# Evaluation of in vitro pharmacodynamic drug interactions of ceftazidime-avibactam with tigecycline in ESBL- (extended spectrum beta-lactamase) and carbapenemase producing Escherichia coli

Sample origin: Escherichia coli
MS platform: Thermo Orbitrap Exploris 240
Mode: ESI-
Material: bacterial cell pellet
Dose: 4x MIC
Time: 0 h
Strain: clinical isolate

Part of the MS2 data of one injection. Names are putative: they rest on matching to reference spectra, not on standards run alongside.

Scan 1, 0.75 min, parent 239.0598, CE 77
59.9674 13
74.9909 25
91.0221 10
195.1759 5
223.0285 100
Ion C8H15O6S-; neutral C8H16O6S, RDBE 1; structure open.
Annotated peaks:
- 74.9909: C2H3OS- (C6H12O5 lost)
- 91.0221: C3H7OS- (C5H8O5 lost)
- 223.0285: C7H11O6S- (CH4 lost)

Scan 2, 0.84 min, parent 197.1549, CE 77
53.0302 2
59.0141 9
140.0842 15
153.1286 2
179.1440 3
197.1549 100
The ion is C12H21O2-.
Annotated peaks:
- 59.0141: C2H3O2- (C10H18 lost)
- 153.1286: C10H17O- (C2H4O lost)
- 179.1440: C12H19O- (H2O lost)
- 197.1549: precursor

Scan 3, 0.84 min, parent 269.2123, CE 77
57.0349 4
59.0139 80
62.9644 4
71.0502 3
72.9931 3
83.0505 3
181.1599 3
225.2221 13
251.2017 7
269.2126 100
The ion is C16H29O3-. May be an in-source fragment.
Annotated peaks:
- 57.0349: C3H5O-
- 59.0139: C2H3O2-
- 71.0502: C4H7O- (C12H22O2 lost)
- 72.9931: C2HO3- (C14H28 lost)
- 83.0505: C5H7O- (C11H22O2 lost)
- 181.1599: C12H21O- (C4H8O2 lost)
- 225.2221: C15H29O- (CO2 lost)
- 251.2017: C16H27O2- (H2O lost)
- 269.2126: precursor

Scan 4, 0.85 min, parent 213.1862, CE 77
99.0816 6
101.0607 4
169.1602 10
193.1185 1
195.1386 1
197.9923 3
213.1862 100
Ion C13H25O2-, likely [M-H]- of C13H26O2; structure open. Likely class: Fatty Acyls.
Annotated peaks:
- 99.0816: C6H11O- (C7H14O lost)
- 101.0607: C5H9O2- (C8H16 lost)
- 169.1602: C11H21O- (C2H4O lost)
- 213.1862: precursor

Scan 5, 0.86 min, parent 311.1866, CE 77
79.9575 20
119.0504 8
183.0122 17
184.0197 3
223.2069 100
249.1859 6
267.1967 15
Ion C17H27O5-, likely [M-H]- of C17H28O5; structure open.
Annotated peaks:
- 119.0504: C8H7O- (C9H20O4 lost)
- 223.2069: C15H27O- (C2O4 lost)
- 249.1859: C16H25O2- (CH2O3 lost)
- 267.1967: C16H27O3- (CO2 lost)
Chance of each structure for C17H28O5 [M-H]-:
- 11-(2-hydroxy-3,4-dimethyl-5-oxofuran-2-yl)undecanoic acid, CC1=C(C)C(O)(CCCCCCCCCCC(=O)O)OC1=O, p=30%
- COC(C)(C)CCCC(C)CC=C(C(=O)O)C(C)=CC(=O)O, p=7%
- not listed, p=63%

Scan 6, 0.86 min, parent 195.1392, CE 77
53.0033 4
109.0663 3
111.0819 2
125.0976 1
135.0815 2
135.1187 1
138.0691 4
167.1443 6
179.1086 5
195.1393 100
The ion is C12H19O2-.
Annotated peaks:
- 53.0033: C3HO- (C9H18O lost)
- 109.0663: C7H9O- (C5H10O lost)
- 111.0819: C7H11O- (C5H8O lost)
- 125.0976: C8H13O- (C4H6O lost)
- 135.0815: C9H11O- (C3H8O lost)
- 135.1187: C10H15- (C2H4O2 lost)
- 138.0691: C8H10O2-•
- 167.1443: C11H19O- (CO lost)
- 179.1086: C11H15O2- (CH4 lost)
- 195.1393: precursor

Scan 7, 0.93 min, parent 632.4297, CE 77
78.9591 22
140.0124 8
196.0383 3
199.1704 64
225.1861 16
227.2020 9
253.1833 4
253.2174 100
Level 3: PE 12:0_16:1 | C33H64NO8P | [M-H]-.
Annotated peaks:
- 78.9591: O3P-
- 140.0124: C2H7NO4P-
- 199.1704: C12H23O2-
- 225.1861: C14H25O2-
- 227.2020: C14H27O2-
- 253.2174: C16H29O2-

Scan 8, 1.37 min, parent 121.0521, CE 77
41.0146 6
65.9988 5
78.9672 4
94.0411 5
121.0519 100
Ion C5H5N4-, likely [M-H]- of C5H6N4; structure open.
Annotated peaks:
- 94.0411: C4H4N3- (HCN lost)
- 121.0519: precursor

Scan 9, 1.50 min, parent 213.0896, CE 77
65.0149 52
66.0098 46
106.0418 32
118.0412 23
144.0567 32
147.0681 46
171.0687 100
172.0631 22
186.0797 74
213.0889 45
Ion C10H9N6-, likely [M-H]- of C10H10N6; structure open.
Annotated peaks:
- 65.0149: C3HN2- (C7H8N4 lost)
- 106.0418: C5H4N3- (C5H5N3 lost)
- 118.0412: C6H4N3- (C4H5N3 lost)
- 144.0567: C8H6N3- (C2H3N3 lost)
- 147.0681: C7H7N4- (C3H2N2 lost)
- 171.0687: C9H7N4- (CH2N2 lost)
- 172.0631: C8H6N5- (C2H3N lost)
- 186.0797: C9H8N5- (HCN lost)
- 213.0889: precursor

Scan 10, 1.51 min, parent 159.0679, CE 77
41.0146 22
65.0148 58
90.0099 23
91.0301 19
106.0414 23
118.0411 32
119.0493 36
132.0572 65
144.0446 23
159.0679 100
The ion is C8H7N4-.
Annotated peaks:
- 65.0148: C3HN2- (C5H6N2 lost)
- 90.0099: C4N3- (C4H7N lost)
- 91.0301: C5H3N2- (C3H4N2 lost)
- 106.0414: C5H4N3- (C3H3N lost)
- 118.0411: C6H4N3- (C2H3N lost)
- 119.0493: C6H5N3-•
- 132.0572: C7H6N3- (HCN lost)
- 144.0446: C7H4N4-•
- 159.0679: precursor

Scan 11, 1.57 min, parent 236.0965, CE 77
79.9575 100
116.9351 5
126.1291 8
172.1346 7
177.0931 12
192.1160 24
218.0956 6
Ion C9H18NO4S-, likely [M-H]- of C9H19NO4S; structure open.
Annotated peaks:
- 126.1291: C8H16N- (CH2O4S lost)
- 172.1346: C9H18NO2- (O2S lost)
Chance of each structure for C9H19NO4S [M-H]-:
- (dibutylamino)-oxomethanesulfonic acid, CCCCN(CCCC)C(=O)S(=O)(=O)O, p=11%
- not listed, p=89%

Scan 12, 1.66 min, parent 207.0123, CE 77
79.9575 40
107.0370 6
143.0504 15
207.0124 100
Ion C10H7O3S-, likely [M-H]- of C10H8O3S; structure open.
Annotated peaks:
- 143.0504: C10H7O- (O2S lost)
- 207.0124: precursor
Chance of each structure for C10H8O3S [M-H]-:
- 2-Naphthalenesulfonic acid, O=S(=O)(O)c1ccc2ccccc2c1, p=30%
- 1-naphthalenesulfonate, O=S(=O)(O)c1cccc2ccccc12, p=20%
- not listed, p=50%

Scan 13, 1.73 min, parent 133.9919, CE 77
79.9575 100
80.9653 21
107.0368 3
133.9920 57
Ion C3H4NO3S-, likely [M-H]- of C3H5NO3S; structure open.
Annotated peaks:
- 80.9653: HO3S- (C3H3N lost)
- 133.9920: precursor

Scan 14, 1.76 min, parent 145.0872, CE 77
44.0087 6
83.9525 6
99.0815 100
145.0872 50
The ion is C7H13O3-.
Annotated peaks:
- 99.0815: C6H11O- (CH2O2 lost)
- 145.0872: precursor

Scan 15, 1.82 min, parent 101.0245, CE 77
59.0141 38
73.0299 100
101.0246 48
Ion C4H5O3-, likely [M-H]- of C4H6O3; structure open.
Annotated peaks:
- 59.0141: C2H3O2- (C2H2O lost)
- 73.0299: C3H5O2- (CO lost)
- 101.0246: precursor

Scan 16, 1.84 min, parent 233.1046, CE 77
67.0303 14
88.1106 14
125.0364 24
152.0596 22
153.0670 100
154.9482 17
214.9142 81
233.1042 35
The ion is C11H13N4O2-. Likely class: Carboxylic acids and derivatives.
Annotated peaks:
- 67.0303: C3H3N2- (C8H10N2O2 lost)
- 125.0364: C5H5N2O2- (C6H8N2 lost)
- 152.0596: C7H8N2O2-•
- 153.0670: C7H9N2O2- (C4H4N2 lost)
- 233.1042: precursor

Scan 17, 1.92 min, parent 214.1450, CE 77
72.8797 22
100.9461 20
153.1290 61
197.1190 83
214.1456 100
The ion is C11H20NO3-. Likely class: Carboxylic acids and derivatives.
Annotated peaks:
- 153.1290: C10H17O- (CH3NO2 lost)
- 197.1190: C11H17O3- (NH3 lost)
- 214.1456: precursor

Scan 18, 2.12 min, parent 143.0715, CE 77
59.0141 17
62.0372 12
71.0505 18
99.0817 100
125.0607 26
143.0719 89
Ion C7H11O3-, likely [M-H]- of C7H12O3; structure open.
Annotated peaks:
- 59.0141: C2H3O2- (C5H8O lost)
- 71.0505: C4H7O- (C3H4O2 lost)
- 99.0817: C6H11O- (CO2 lost)
- 125.0607: C7H9O2- (H2O lost)
- 143.0719: precursor
Chance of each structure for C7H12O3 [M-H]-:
- 7-oxoheptanoic acid, O=CCCCCCC(=O)O, p=5%
- 5-Acetylvaleric Acid, CC(=O)CCCCC(=O)O, p=4%
- 3-formylhexanoic acid, CCCC(C=O)CC(=O)O, p=3%
- not listed, p=88%

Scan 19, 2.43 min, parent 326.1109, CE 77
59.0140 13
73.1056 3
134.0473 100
The ion is C12H16N5O6-.
Annotated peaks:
- 59.0140: C2H3O2-
- 134.0473: C5H4N5- (C7H12O6 lost)
Chance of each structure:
- Adenosine, Nc1ncnc2c1ncn2C1OC(CO)C(O)C1O as [M+CH3COO]-, p=16%
- Nc1ncnc2c1ncn2C1OC(CO)C(O)C(O)C(O)C1O as [M-H]-, p=5%
- 3'-O-Methyladenosine, COC1C(CO)OC(n2cnc3c(N)ncnc32)C1O as [M+HCOO]-, p=4%
- CC(O)C1OC(n2cnc3c(N)ncnc32)C(O)C1O as [M+HCOO]-, p=4%
- not listed, p=71%

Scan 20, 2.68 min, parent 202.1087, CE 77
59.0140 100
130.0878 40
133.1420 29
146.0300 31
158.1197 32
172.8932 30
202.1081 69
The ion is C9H16NO4-.
Annotated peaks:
- 59.0140: C2H3O2- (C7H13NO2 lost)
- 130.0878: C6H12NO2- (C3H4O2 lost)
- 158.1197: C8H16NO2- (CO2 lost)
- 202.1081: precursor

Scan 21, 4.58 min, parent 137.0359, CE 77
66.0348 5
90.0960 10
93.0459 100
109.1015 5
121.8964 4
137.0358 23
The ion is C6H5N2O2-.
Annotated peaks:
- 66.0348: C4H4N- (C2HNO2 lost)
- 93.0459: C5H5N2- (CO2 lost)
- 137.0358: precursor

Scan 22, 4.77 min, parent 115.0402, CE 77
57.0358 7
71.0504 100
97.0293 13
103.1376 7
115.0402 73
Ion C5H7O3-, likely [M-H]- of C5H8O3; structure open.
Annotated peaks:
- 71.0504: C4H7O- (CO2 lost)
- 97.0293: C5H5O2- (H2O lost)
- 115.0402: precursor
Chance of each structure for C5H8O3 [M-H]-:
- Levulinic acid, CC(=O)CCC(=O)O, p=39%
- 5-oxopentanoate, O=CCCCC(=O)O, p=12%
- not listed, p=49%

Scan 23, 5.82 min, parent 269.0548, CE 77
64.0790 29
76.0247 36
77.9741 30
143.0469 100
The ion is C8H14ClN2O6-. Another ion of the same compound would help confirm this.
Annotated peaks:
- 143.0469: C5H7N2O3- (C3H7ClO3 lost)

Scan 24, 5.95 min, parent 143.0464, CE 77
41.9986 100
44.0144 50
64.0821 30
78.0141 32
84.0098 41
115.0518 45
Ion C5H7N2O3-, likely [M-H]- of C5H8N2O3; structure open. Likely class: Carboxylic acids and derivatives.
Annotated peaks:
- 41.9986: CNO- (C4H7NO2 lost)
- 44.0144: CH2NO- (C4H5NO2 lost)
- 84.0098: C3H2NO2- (C2H5NO lost)
- 115.0518: C4H7N2O2- (CO lost)
Chance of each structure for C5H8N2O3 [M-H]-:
- N-(4-hydroxy-2-oxopyrrolidin-3-yl)formamide, O=CNC1C(=O)NCC1O, p=8%
- 2-formamido-N-(2-oxoethyl)acetamide, O=CCNC(=O)CNC=O, p=8%
- O=CNCC(=O)CNC=O (in silico), p=3%
- not listed, p=81%

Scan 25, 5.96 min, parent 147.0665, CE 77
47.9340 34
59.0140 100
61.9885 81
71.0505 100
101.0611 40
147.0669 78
The ion is C6H11O4-.
Annotated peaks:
- 59.0140: C2H3O2- (C4H8O2 lost)
- 71.0505: C4H7O- (C2H4O3 lost)
- 101.0611: C5H9O2- (CH2O2 lost)
- 147.0669: precursor

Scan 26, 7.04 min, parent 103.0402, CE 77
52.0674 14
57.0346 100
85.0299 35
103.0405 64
The ion is C4H7O3-.
Annotated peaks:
- 57.0346: C3H5O- (CH2O2 lost)
- 85.0299: C4H5O2- (H2O lost)
- 103.0405: precursor

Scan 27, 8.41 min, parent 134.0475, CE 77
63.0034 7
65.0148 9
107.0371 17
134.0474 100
The ion is C5H4N5-.
Annotated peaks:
- 65.0148: C3HN2- (C2H3N3 lost)
- 107.0371: C4H3N4- (HCN lost)
- 134.0474: precursor

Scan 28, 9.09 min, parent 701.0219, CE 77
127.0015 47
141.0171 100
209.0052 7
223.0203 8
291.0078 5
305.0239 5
No confident match or formula.

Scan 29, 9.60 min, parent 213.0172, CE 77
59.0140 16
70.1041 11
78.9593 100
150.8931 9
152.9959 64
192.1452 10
The ion is C5H10O7P-. Likely class: Glycerophospholipids.
Annotated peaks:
- 59.0140: C2H3O2- (C3H7O5P lost)
- 78.9593: O3P- (C5H10O4 lost)
- 152.9959: C3H6O5P- (C2H4O2 lost)

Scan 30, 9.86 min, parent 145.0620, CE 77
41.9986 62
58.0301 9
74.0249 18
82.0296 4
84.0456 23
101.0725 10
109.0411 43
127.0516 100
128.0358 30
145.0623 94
The ion is C5H9N2O3-. Likely class: Carboxylic acids and derivatives.
Annotated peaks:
- 41.9986: CNO- (C4H9NO2 lost)
- 58.0301: C2H4NO- (C3H5NO2 lost)
- 74.0249: C2H4NO2- (C3H5NO lost)
- 84.0456: C4H6NO- (CH3NO2 lost)
- 101.0725: C4H9N2O- (CO2 lost)
- 109.0411: C5H5N2O- (2 H2O lost)
- 127.0516: C5H7N2O2- (H2O lost)
- 128.0358: C5H6NO3- (NH3 lost)
- 145.0623: precursor

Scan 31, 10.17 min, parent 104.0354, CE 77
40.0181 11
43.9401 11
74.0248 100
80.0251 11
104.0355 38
Ion C3H6NO3-, likely [M-H]- of C3H7NO3; structure open.
Annotated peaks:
- 74.0248: C2H4NO2- (CH2O lost)
- 104.0355: precursor
Chance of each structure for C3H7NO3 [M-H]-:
- SERINE, NC(CO)C(=O)O, p=36%
- not listed, p=64%

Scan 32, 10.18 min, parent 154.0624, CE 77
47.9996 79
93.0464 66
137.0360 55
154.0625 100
The ion is C6H8N3O2-. Likely class: Carboxylic acids and derivatives.
Annotated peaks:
- 47.9996: C4-•
- 93.0464: C5H5N2- (CH3NO2 lost)
- 137.0360: C6H5N2O2- (NH3 lost)
- 154.0625: precursor

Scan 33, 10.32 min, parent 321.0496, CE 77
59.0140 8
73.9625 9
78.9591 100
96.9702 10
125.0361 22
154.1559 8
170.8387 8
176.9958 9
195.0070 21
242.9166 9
[M-H]- of C10H15N2O8P. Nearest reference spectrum Thymidine 5'-monophosphate, Cc1cn(C2CC(O)C(COP(=O)(O)O)O2)c(=O)[nH]c1=O; the fit is partial, so an isomer is as likely. Compound class: Pyrimidine nucleotides.
Annotated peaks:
- 78.9591: O3P-
- 96.9702: H2O4P-
- 125.0361: C5H5N2O2- (C5H9O6P lost)
- 176.9958: C5H6O5P- (C5H8N2O3 lost)
- 195.0070: C5H8O6P- (C5H6N2O2 lost)

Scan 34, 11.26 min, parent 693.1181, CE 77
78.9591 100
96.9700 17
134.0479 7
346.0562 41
The ion is C20H27N10O14P2-. Likely class: Purine nucleotides.
Annotated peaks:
- 78.9591: O3P-
- 96.9700: H2O4P-
- 134.0479: C5H4N5-

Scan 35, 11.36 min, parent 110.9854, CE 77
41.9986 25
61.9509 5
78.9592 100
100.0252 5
Ion CH4O4P-, likely [M-H]- of CH5O4P; structure open.
Annotated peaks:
- 78.9592: O3P- (CH4O lost)
Chance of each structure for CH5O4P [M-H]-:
- Methyl dihydrogen phosphate, COP(=O)(O)O, p=41%
- (Hydroxymethyl)phosphonic acid, O=P(O)(O)CO, p=20%
- not listed, p=39%

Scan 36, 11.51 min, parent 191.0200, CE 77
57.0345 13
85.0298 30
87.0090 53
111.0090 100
The ion is C6H7O7-. Likely class: Carboxylic acids and derivatives.
Annotated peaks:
- 57.0345: C3H5O- (C3H2O6 lost)
- 85.0298: C4H5O2- (C2H2O5 lost)
- 87.0090: C3H3O3- (C3H4O4 lost)
- 111.0090: C5H3O3- (CH4O4 lost)

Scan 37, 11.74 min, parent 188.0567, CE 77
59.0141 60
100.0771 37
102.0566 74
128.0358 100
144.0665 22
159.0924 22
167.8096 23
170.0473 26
Level 2: N-acetyl-dl-glutamic acid | C7H11NO5 | [M-H]- | CC(O)=NC(CCC(=O)O)C(=O)O. (Carboxylic acids and derivatives).
Annotated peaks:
- 59.0141: C2H3O2- acetate or sugar cross-ring ion
- 100.0771: C5H10NO- (C2O4 lost)
- 102.0566: C4H8NO2- (C3H2O3 lost)
- 128.0358: C5H6NO3- (C2H4O2 lost)
- 144.0665: C6H10NO3- (CO2 lost)

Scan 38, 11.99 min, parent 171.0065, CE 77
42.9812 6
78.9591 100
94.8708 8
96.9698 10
The ion is C3H8O6P-.
Annotated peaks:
- 78.9591: O3P- (C3H8O3 lost)
- 96.9698: H2O4P- (C3H6O2 lost)
